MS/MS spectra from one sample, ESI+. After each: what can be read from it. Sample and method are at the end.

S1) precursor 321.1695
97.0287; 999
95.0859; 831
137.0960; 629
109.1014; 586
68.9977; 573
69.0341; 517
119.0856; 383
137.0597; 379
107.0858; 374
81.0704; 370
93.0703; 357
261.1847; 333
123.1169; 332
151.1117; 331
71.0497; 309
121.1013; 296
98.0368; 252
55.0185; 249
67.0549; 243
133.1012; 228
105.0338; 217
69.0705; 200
Likely formula C18H24O5 ([M+H]+, ion C18H25O5+). Confidence 0.84. tR 8.4 min.
Peak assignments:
- 55.0185 C3H3O+
- 67.0549 C5H7+
- 68.9977 C3HO2+
- 69.0341 C4H5O+
- 69.0705 C5H9+
- 71.0497 C4H7O+
- 81.0704 C6H9+
- 93.0703 C7H9+
- 95.0859 C7H11+
- 97.0287 C5H5O2+
- 105.0338 C7H5O+
- 107.0858 C8H11+
- 109.1014 C8H13+
- 119.0856 C9H11+
- 137.0597 C8H9O2+
- 137.0960 C9H13O+
- 151.1117 C10H15O+

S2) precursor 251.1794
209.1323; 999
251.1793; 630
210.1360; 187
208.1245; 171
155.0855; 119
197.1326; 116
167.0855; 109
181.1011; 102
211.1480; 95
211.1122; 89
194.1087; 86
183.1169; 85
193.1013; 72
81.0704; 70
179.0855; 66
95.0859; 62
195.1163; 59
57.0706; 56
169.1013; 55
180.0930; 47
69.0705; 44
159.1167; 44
Composition C19H23+; not identified further. Confidence 1.00. tR 8.4 min.
Peak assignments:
- 57.0706 C4H9+
- 69.0705 C5H9+
- 81.0704 C6H9+
- 95.0859 C7H11+
- 155.0855 C12H11+
- 167.0855 C13H11+
- 169.1013 C13H13+
- 179.0855 C14H11+
- 181.1011 C14H13+
- 183.1169 C14H15+
- 193.1013 C15H13+
- 195.1163 C15H15+
- 197.1326 C15H17+
- 208.1245 C16H16+•
- 209.1323 C16H17+
- 211.1480 C16H19+
- 251.1793 precursor

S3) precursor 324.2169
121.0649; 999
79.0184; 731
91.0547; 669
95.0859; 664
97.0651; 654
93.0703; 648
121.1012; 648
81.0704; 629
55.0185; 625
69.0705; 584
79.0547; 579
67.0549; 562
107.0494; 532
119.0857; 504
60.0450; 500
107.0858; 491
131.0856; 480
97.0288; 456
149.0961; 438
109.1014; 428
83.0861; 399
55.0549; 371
Composition C18H30NO4+; not identified further. Confidence 1.00. tR 8.4 min.
Peak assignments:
- 55.0185 C3H3O+
- 55.0549 C4H7+
- 67.0549 C5H7+
- 69.0705 C5H9+
- 79.0184 C5H3O+
- 79.0547 C6H7+
- 81.0704 C6H9+
- 83.0861 C6H11+
- 91.0547 C7H7+
- 93.0703 C7H9+
- 95.0859 C7H11+
- 97.0288 C5H5O2+
- 97.0651 C6H9O+
- 107.0494 C7H7O+
- 107.0858 C8H11+
- 109.1014 C8H13+
- 119.0857 C9H11+
- 121.0649 C8H9O+

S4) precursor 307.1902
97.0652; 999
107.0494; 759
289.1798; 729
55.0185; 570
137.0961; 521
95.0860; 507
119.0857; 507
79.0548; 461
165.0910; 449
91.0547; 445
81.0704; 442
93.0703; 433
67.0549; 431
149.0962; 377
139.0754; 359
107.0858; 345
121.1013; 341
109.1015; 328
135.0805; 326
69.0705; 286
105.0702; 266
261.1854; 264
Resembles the [M+H-H2O]+ spectrum of FA 18:3;O2 (m/z 293.2111); the precursor differs by +O -H2. Ion formula C18H27O4+. Most simply CH2 oxidized to a carbonyl, position undetermined. The formula is firmer than the structure. tR 8.4 min.
Peak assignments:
- 55.0185 C3H3O+
- 67.0549 C5H7+
- 69.0705 C5H9+
- 79.0548 C6H7+
- 81.0704 C6H9+
- 91.0547 C7H7+
- 93.0703 C7H9+
- 95.0860 C7H11+
- 97.0652 C6H9O+
- 105.0702 C8H9+
- 107.0494 C7H7O+
- 107.0858 C8H11+
- 109.1015 C8H13+
- 119.0857 C9H11+
- 135.0805 C9H11O+
- 137.0961 C9H13O+
- 139.0754 C8H11O2+
- 165.0910 C10H13O2+
- 289.1798 C18H25O3+

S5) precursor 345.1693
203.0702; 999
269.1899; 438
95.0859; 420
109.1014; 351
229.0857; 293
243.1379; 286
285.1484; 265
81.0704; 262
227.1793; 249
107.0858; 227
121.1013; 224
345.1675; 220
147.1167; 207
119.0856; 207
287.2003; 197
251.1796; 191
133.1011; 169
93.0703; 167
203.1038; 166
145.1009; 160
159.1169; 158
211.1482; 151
Composition C20H25O5+; not identified further. Confidence 0.99. tR 8.6 min.
Peak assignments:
- 81.0704 C6H9+
- 93.0703 C7H9+
- 95.0859 C7H11+
- 107.0858 C8H11+
- 109.1014 C8H13+
- 119.0856 C9H11+
- 203.0702 C12H11O3+
- 211.1482 C16H19+
- 227.1793 C17H23+
- 229.0857 C14H13O3+
- 243.1379 C16H19O2+
- 285.1484 C18H21O3+
- 345.1675 precursor

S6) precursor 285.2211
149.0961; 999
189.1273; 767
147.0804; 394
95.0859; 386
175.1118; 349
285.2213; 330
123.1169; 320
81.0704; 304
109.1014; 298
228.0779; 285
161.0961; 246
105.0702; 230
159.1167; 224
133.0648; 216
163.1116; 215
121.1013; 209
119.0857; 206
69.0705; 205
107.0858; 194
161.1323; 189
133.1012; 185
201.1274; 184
Composition C20H29O+; not identified further. Confidence 1.00. tR 8.6 min.
Peak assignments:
- 69.0705 C5H9+
- 81.0704 C6H9+
- 95.0859 C7H11+
- 105.0702 C8H9+
- 107.0858 C8H11+
- 109.1014 C8H13+
- 119.0857 C9H11+
- 133.0648 C9H9O+
- 147.0804 C10H11O+
- 161.0961 C11H13O+
- 161.1323 C12H17+
- 163.1116 C11H15O+
- 175.1118 C12H15O+
- 189.1273 C13H17O+
- 201.1274 C14H17O+
- 285.2213 precursor

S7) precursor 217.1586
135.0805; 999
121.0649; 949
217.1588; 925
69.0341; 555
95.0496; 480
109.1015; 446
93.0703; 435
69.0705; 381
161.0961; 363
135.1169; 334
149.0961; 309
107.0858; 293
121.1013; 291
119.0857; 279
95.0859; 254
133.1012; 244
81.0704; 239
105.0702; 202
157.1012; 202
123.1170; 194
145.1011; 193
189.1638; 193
Composition C15H21O+; not identified further. Confidence 1.00. tR 8.6 min.
Peak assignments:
- 69.0341 C4H5O+
- 69.0705 C5H9+
- 81.0704 C6H9+
- 93.0703 C7H9+
- 95.0496 C6H7O+
- 95.0859 C7H11+
- 105.0702 C8H9+
- 107.0858 C8H11+
- 109.1015 C8H13+
- 119.0857 C9H11+
- 121.0649 C8H9O+
- 135.0805 C9H11O+
- 157.1012 C12H13+
- 161.0961 C11H13O+
- 189.1638 C14H21+
- 217.1588 precursor

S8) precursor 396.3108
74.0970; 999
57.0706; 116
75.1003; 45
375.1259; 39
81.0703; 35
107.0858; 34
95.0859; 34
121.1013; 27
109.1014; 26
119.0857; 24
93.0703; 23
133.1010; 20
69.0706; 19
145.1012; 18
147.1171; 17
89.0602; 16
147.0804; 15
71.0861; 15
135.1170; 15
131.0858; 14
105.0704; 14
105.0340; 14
Composition C23H42NO4+; not identified further. Confidence 0.98. tR 8.4 min.
Peak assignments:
- 57.0706 C4H9+

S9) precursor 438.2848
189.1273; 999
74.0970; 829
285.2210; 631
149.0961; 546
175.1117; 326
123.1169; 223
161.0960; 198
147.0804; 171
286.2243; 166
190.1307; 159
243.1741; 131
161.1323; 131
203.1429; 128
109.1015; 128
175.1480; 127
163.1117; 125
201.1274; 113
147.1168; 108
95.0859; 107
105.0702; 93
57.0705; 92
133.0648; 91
Composition C24H40NO6+; not identified further. Confidence 0.90. tR 8.6 min.
Peak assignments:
- 57.0705 C4H9+
- 95.0859 C7H11+
- 105.0702 C8H9+
- 109.1015 C8H13+
- 133.0648 C9H9O+
- 147.0804 C10H11O+
- 161.0960 C11H13O+
- 161.1323 C12H17+
- 163.1117 C11H15O+
- 175.1117 C12H15O+
- 175.1480 C13H19+
- 189.1273 C13H17O+
- 201.1274 C14H17O+
- 203.1429 C14H19O+
- 243.1741 C17H23O+
- 285.2210 C20H29O+

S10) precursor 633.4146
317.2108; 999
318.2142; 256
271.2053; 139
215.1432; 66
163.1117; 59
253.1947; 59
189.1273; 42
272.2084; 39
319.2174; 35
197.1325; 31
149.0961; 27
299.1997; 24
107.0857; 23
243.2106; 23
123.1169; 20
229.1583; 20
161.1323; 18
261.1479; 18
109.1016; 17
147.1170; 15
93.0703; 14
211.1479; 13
Composition C40H57O6+; not identified further. Class: Prenol lipids. Confidence 0.98. tR 8.5 min.
Peak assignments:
- 163.1117 C11H15O+
- 189.1273 C13H17O+
- 215.1432 C15H19O+
- 253.1947 C19H25+
- 271.2053 C19H27O+
- 317.2108 C20H29O3+

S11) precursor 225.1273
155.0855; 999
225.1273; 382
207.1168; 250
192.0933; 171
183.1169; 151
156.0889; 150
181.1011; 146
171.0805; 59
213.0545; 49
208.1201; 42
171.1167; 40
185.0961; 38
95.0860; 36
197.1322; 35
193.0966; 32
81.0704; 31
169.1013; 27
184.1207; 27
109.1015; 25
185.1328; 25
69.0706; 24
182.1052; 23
Composition C16H17O+; not identified further. Confidence 0.99. tR 8.5 min.
Peak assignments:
- 155.0855 C12H11+
- 171.0805 C12H11O+
- 181.1011 C14H13+
- 183.1169 C14H15+
- 192.0933 C15H12+•
- 207.1168 C16H15+
- 225.1273 precursor

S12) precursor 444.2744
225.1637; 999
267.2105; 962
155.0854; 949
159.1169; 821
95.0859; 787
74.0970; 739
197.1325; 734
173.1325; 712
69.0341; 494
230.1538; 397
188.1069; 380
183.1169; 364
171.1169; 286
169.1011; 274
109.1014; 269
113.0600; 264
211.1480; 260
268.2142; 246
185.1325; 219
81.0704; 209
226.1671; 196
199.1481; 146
Composition C26H38NO5+; not identified further. Confidence 0.92. tR 8.4 min.
Peak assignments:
- 69.0341 C4H5O+
- 74.0970 C4H12N+
- 81.0704 C6H9+
- 95.0859 C7H11+
- 109.1014 C8H13+
- 113.0600 C6H9O2+
- 155.0854 C12H11+
- 169.1011 C13H13+
- 171.1169 C13H15+
- 183.1169 C14H15+
- 185.1325 C14H17+
- 188.1069 C12H14NO+
- 197.1325 C15H17+
- 199.1481 C15H19+
- 211.1480 C16H19+
- 225.1637 C17H21+
- 230.1538 C15H20NO+
- 267.2105 C20H27+

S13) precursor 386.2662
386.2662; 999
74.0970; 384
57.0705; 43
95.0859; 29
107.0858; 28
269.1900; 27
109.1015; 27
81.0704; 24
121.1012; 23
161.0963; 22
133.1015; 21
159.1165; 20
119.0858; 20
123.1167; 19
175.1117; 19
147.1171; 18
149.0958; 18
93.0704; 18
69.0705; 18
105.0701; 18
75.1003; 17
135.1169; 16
Composition C22H37NNaO3+; not identified further. This ion alone may not settle the call. Confidence 0.98. tR 8.6 min.
Peak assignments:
- 57.0705 C4H9+
- 69.0705 C5H9+
- 74.0970 C4H12N+
- 81.0704 C6H9+
- 93.0704 C7H9+
- 95.0859 C7H11+
- 105.0701 C8H9+
- 107.0858 C8H11+
- 109.1015 C8H13+
- 119.0858 C9H11+
- 161.0963 C11H13O+
- 175.1117 C12H15O+
- 269.1900 C19H25O+
- 386.2662 precursor

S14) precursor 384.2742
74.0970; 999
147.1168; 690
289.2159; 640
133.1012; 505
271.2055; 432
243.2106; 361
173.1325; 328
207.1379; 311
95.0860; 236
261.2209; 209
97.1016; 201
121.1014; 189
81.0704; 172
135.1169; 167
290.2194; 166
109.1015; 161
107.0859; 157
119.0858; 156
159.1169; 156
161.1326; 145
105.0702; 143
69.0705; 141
Composition C21H38NO5+; not identified further. Confidence 1.00. tR 8.5 min.
Peak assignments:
- 69.0705 C5H9+
- 81.0704 C6H9+
- 95.0860 C7H11+
- 97.1016 C7H13+
- 105.0702 C8H9+
- 107.0859 C8H11+
- 109.1015 C8H13+
- 119.0858 C9H11+
- 161.1326 C12H17+
- 207.1379 C13H19O2+
- 243.2106 C18H27+
- 261.2209 C18H29O+
- 271.2055 C19H27O+
- 289.2159 C19H29O2+

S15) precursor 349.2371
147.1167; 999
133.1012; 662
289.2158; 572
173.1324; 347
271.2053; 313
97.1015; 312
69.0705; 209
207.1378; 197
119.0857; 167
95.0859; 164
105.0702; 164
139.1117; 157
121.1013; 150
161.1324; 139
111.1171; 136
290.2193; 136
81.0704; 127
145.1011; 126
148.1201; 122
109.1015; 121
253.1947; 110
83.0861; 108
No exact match. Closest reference: 5-(4-acetyloxy-3-hydroxy-2,5,5,8a-tetramethyl-3,4,4a,6,7,8-hexahydronaphthalen-1-yl)-3-methylpentanoic acid, CC(=O)OC1C(O)C(C)=C(CCC(C)CC(=O)O)C2(C)CCCC(C)(C)C12 ([M+H-H2O]+ 363.2530), shifted by -14.0157 (-CH2). Ion formula C21H33O4+. The formula is firmer than the structure. tR 8.5 min.
Peak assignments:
- 69.0705 C5H9+
- 81.0704 C6H9+
- 83.0861 C6H11+
- 95.0859 C7H11+
- 97.1015 C7H13+
- 105.0702 C8H9+
- 109.1015 C8H13+
- 119.0857 C9H11+
- 139.1117 C9H15O+
- 161.1324 C12H17+
- 271.2053 C19H27O+
- 289.2158 C19H29O2+

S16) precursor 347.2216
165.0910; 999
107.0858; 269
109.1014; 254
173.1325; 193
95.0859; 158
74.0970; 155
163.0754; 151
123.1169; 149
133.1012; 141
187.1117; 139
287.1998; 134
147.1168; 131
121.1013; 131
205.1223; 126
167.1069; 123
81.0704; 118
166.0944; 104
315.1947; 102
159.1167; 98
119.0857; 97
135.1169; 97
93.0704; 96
Likely formula C21H30O4 ([M+H]+, ion C21H31O4+). Confidence 0.97. tR 8.4 min.
Peak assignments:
- 81.0704 C6H9+
- 93.0704 C7H9+
- 95.0859 C7H11+
- 107.0858 C8H11+
- 109.1014 C8H13+
- 119.0857 C9H11+
- 163.0754 C10H11O2+
- 165.0910 C10H13O2+
- 167.1069 C10H15O2+
- 187.1117 C13H15O+
- 205.1223 C13H17O2+

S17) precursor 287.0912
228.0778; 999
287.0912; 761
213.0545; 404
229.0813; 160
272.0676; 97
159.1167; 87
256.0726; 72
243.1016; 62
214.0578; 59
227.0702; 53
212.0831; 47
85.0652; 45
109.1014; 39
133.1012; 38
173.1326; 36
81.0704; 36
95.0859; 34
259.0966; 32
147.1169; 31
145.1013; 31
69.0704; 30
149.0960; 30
Likely formula C16H14O5 ([M+H]+, ion C16H15O5+). Confidence 0.91. tR 8.5 min.
Peak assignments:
- 85.0652 C5H9O+
- 213.0545 C13H9O3+
- 227.0702 C14H11O3+
- 228.0778 C14H12O3+•
- 243.1016 C15H15O3+
- 287.0912 precursor

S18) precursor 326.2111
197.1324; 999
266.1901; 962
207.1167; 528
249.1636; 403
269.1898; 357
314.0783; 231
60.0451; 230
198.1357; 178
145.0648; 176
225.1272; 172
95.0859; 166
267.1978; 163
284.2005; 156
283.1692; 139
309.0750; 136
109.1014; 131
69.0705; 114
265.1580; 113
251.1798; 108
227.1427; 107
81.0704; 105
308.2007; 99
Likely formula C21H27NO2 ([M+H]+, ion C21H28NO2+). Confidence 0.81. tR 8.6 min.
Peak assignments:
- 60.0451 C2H6NO+
- 69.0705 C5H9+
- 81.0704 C6H9+
- 95.0859 C7H11+
- 109.1014 C8H13+
- 145.0648 C10H9O+
- 197.1324 C15H17+
- 207.1167 C16H15+
- 225.1272 C16H17O+
- 227.1427 C16H19O+
- 249.1636 C19H21+
- 251.1798 C19H23+
- 266.1901 C19H24N+
- 267.1978 C19H25N+•
- 269.1898 C19H25O+
- 283.1692 C19H23O2+
- 284.2005 C19H26NO+
- 308.2007 C21H26NO+

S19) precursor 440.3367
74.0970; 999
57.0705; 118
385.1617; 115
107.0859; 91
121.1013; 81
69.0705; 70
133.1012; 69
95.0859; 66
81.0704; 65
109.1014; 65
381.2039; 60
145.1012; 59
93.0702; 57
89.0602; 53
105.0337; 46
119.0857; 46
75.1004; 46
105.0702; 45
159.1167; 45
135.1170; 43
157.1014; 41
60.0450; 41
Composition C25H46NO5+; not identified further. Confidence 0.94. tR 8.5 min.
Peak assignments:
- 57.0705 C4H9+
- 69.0705 C5H9+
- 81.0704 C6H9+
- 93.0702 C7H9+
- 95.0859 C7H11+
- 105.0337 C7H5O+
- 105.0702 C8H9+
- 107.0859 C8H11+
- 109.1014 C8H13+
- 119.0857 C9H11+
- 157.1014 C12H13+

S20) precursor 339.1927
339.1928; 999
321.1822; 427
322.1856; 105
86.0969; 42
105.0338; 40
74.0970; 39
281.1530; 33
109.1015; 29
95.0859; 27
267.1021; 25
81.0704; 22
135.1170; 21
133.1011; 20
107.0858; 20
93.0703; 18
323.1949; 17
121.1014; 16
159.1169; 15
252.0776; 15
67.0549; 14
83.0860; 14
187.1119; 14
Likely formula C20H28O3 ([M+Na]+, ion C20H28NaO3+). Confidence 0.96. tR 8.5 min.
Peak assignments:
- 81.0704 C6H9+
- 93.0703 C7H9+
- 95.0859 C7H11+
- 105.0338 C7H5O+
- 107.0858 C8H11+
- 109.1015 C8H13+
- 321.1822 C20H26NaO2+
- 339.1928 precursor
Ranked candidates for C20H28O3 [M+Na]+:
- CC(C)(O)c1ccc2c(c1)CCC1C(C)(C(=O)O)CCCC21C 18%
- CC1CCC2CC3=C(C(=O)O)C(C=O)CC31C2(C)C1CCCC1 6%
- CC(C)c1ccc2c(c1)C(O)CC1C(C)(C(=O)O)CCCC21C 4%
- something else 72%

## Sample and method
Source given for the study: environmental samples
Mass spectrometer: Q Exactive HF
Preparation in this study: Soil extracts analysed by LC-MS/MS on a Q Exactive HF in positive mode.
Sample: material: forest soil; setting: forest; method: positive mode LC-MS/MS, Q Exactive HF
Project: Tuebingen Forest Soil Meta-Metabolome
Keywords: Soil, Meta-Metabolome
Accession: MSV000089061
